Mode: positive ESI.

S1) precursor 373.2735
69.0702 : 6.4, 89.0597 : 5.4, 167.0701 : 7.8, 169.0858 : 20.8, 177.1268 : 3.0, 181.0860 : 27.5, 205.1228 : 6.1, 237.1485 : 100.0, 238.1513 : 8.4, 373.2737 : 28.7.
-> The ion is C24H37O3+. Estimated probability 0.98. Eluted at 5.7 min.
Peak assignments: 69.0702: C5H9+ | 167.0701: C9H11O3+ | 169.0858: C9H13O3+ | 181.0860: C10H13O3+ | 205.1228: C13H17O2+ | 237.1485: C14H21O3+ | 373.2737: precursor

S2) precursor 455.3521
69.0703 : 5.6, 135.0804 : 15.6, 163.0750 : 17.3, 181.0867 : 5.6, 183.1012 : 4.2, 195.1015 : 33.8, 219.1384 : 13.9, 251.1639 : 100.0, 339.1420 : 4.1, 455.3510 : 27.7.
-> The ion is C30H47O3+. Estimated probability 0.97. Eluted at 6.2 min.
Peak assignments: 69.0703: C5H9+ | 135.0804: C9H11O+ | 163.0750: C10H11O2+ | 181.0867: C10H13O3+ | 183.1012: C10H15O3+ | 195.1015: C11H15O3+ | 219.1384: C14H19O2+ | 251.1639: C15H23O3+ | 455.3510: precursor

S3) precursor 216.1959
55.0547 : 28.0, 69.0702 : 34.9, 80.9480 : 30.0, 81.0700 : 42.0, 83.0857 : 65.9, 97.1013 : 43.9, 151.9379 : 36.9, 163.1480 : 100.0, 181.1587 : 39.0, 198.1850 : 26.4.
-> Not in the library, but it fragments like 12-Hydroxy lauric acid (O=C(O)CCCCCCCCCCCO) offset by -0.9840 = +HN -O. So [M+H]+ of C12H25NO2. Likely change: O replaced by NH (such as acid to amide). The scaffold is a hypothesis. Eluted at 2.8 min.
Peak assignments: 55.0547: C4H7+ | 69.0702: C5H9+ | 81.0700: C6H9+ | 83.0857: C6H11+ | 97.1013: C7H13+ | 163.1480: C12H19+ | 181.1587: C12H21O+ | 198.1850: C12H24NO+

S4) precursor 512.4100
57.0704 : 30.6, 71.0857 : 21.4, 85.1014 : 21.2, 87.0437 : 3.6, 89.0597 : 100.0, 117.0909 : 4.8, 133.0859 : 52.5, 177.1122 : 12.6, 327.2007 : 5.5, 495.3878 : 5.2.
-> Ion C33H54NO3+; neutral C33H50O3, RDBE 9; structure open. Eluted at 4.9 min.
Peak assignments: 57.0704: C4H9+ | 71.0857: C5H11+ | 85.1014: C6H13+ | 117.0909: C6H13O2+

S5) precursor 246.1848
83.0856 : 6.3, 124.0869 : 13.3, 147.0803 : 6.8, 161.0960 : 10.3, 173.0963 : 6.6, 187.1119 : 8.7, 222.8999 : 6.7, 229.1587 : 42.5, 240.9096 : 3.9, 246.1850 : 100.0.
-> The ion is C16H24NO+. Estimated probability 1.00. Eluted at 2.3 min.
Peak assignments: 83.0856: C6H11+ | 147.0803: C10H11O+ | 161.0960: C11H13O+ | 173.0963: C12H13O+ | 187.1119: C13H15O+ | 229.1587: C16H21O+ | 246.1850: precursor

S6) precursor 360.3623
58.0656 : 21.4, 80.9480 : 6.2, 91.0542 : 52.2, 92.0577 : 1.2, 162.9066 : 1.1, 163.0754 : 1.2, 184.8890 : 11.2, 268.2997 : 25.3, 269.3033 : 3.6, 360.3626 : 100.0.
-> Cetalkonium, CCCCCCCCCCCCCCCC[N+](C)(C)Cc1ccccc1 or a close isomer (C25H46N, [M]+). Estimated probability 0.95. Eluted at 5.3 min.
Ranked candidates for C25H46N [M]+: Cetalkonium, CCCCCCCCCCCCCCCC[N+](C)(C)Cc1ccccc1: 95% | not listed: 5%
Peak assignments: 58.0656: C3H8N+ | 91.0542: C7H7+ | 268.2997: C18H38N+ | 360.3626: precursor

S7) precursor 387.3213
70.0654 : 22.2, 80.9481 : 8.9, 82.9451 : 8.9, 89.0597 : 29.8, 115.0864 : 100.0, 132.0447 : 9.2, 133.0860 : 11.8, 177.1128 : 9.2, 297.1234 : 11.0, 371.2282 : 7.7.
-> Ion C21H43N2O4+, likely [M+H]+ of C21H42N2O4; structure open. Likely class: Carboxylic acids and derivatives. Estimated probability 0.94. Eluted at 3.8 min.
Peak assignments: 70.0654: C4H8N+ | 115.0864: C5H11N2O+ | 132.0447: C8H6NO+

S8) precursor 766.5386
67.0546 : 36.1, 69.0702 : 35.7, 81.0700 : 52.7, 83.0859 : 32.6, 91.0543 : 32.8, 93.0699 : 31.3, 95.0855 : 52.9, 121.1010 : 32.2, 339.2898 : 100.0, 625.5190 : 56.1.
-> PE 38:5, C43H76NO8P, [M+H]+; phosphatidylethanolamine by its class-specific fragments. Eluted at 6.0 min.
Peak assignments: 67.0546: C5H7+ | 69.0702: C5H9+ | 81.0700: C6H9+ | 83.0859: C6H11+ | 91.0543: C7H7+ | 93.0699: C7H9+ | 95.0855: C7H11+ | 121.1010: C9H13+ | 339.2898: C21H39O3+ | 625.5190: C41H69O4+

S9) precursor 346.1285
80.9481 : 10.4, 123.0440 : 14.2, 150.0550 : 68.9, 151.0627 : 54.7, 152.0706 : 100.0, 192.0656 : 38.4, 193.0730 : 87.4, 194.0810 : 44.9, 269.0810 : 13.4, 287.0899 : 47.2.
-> Ion formula probably C18H20NO6+. Estimated probability 0.87. Eluted at 2.1 min.
Ranked candidates for C18H19NO6 [M+H]+: CC(=O)NC1Oc2cc(CCO)ccc2OC1c1ccc(O)c(O)c1: 5% | COc1cc(NC(=O)COc2cccc(C)c2)c(C(=O)O)cc1OC: 5% | CC(=O)NC1Oc2ccc(CCO)cc2OC1c1ccc(O)c(O)c1: 5% | not listed: 85%
Peak assignments: 123.0440: C7H7O2+ | 150.0550: C8H8NO2+ | 151.0627: C8H9NO2+• | 152.0706: C8H10NO2+ | 192.0656: C10H10NO3+ | 193.0730: C10H11NO3+• | 194.0810: C10H12NO3+ | 269.0810: C16H13O4+

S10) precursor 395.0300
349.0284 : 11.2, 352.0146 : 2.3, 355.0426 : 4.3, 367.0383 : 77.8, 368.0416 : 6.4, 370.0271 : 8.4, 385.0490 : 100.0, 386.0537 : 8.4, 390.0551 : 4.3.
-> No annotation. Eluted at 2.6 min.

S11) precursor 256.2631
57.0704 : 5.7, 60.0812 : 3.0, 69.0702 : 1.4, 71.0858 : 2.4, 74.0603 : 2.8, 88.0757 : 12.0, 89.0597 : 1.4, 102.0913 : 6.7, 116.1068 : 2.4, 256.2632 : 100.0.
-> Neutral formula C16H33NO ([M+H]+); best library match Palmitamide, SMILES CCCCCCCCCCCCCCCC(N)=O. Chain, branch and double-bond positions are not determined. Eluted at 5.2 min.
Peak assignments: 57.0704: C4H9+ | 69.0702: C5H9+ | 71.0858: C5H11+ | 74.0603: C3H8NO+ | 88.0757: C4H10NO+ | 102.0913: C5H12NO+ | 116.1068: C6H14NO+ | 256.2632: precursor

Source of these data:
Source given for the study: environmental samples
MS platform: Q Exactive
Study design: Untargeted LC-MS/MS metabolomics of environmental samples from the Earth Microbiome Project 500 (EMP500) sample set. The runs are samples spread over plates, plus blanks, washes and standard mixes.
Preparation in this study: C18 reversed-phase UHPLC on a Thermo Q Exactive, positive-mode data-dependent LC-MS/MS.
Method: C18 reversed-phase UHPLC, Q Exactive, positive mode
Project: EMP 500 Metabolomics
Tags: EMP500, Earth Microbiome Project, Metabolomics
